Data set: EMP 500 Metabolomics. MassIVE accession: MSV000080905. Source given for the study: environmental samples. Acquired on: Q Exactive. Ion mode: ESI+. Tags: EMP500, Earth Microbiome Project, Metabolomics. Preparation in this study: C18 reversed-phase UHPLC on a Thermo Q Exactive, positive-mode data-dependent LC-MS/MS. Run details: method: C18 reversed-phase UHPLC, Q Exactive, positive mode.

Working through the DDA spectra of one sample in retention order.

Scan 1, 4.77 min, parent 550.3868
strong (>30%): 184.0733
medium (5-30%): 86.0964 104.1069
Lipid: LPC 20:1 (C28H56NO7P, [M+H]+).
Peaks: 184.0733: C5H15NO4P+; 104.1069: C5H14NO+; 86.0964: C5H12N+

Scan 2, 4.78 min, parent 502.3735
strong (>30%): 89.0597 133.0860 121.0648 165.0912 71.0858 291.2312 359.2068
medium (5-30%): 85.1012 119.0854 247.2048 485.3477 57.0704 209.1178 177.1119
Composition C27H52NO7+; not identified further. Likely class: Benzene and substituted derivatives.
Peaks: 485.3477: C27H49O7+; 359.2068: C18H31O7+; 247.2048: C17H27O+; 209.1178: C12H17O3+; 165.0912: C10H13O2+; 121.0648: C8H9O+; 119.0854: C9H11+; 85.1012: C6H13+; 71.0858: C5H11+; 57.0704: C4H9+

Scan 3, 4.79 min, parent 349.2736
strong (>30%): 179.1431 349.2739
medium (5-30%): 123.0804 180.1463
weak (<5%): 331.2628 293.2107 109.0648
Composition C22H37O3+; not identified further.
Peaks: 349.2739: precursor; 331.2628: C22H35O2+; 293.2107: C18H29O3+; 179.1431: C12H19O+; 123.0804: C8H11O+; 109.0648: C7H9O+

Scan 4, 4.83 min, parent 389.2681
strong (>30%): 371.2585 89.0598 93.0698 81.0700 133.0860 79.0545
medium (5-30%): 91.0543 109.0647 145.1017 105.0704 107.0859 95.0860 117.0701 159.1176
Composition C24H37O4+; not identified further.
Peaks: 371.2585: C24H35O3+; 159.1176: C12H15+; 145.1017: C11H13+; 117.0701: C9H9+; 109.0647: C7H9O+; 107.0859: C8H11+; 105.0704: C8H9+; 95.0860: C7H11+; 93.0698: C7H9+; 91.0543: C7H7+; 81.0700: C6H9+; 79.0545: C6H7+

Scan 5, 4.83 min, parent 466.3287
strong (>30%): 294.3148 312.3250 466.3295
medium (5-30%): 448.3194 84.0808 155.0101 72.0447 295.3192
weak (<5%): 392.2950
Likely formula C23H48NO6P ([M+H]+, ion C23H49NO6P+). Likely class: Glycerophospholipids.
Peaks: 466.3295: precursor; 448.3194: C23H47NO5P+; 312.3250: C20H42NO+; 294.3148: C20H40N+; 155.0101: C3H8O5P+; 84.0808: C5H10N+; 72.0447: C3H6NO+
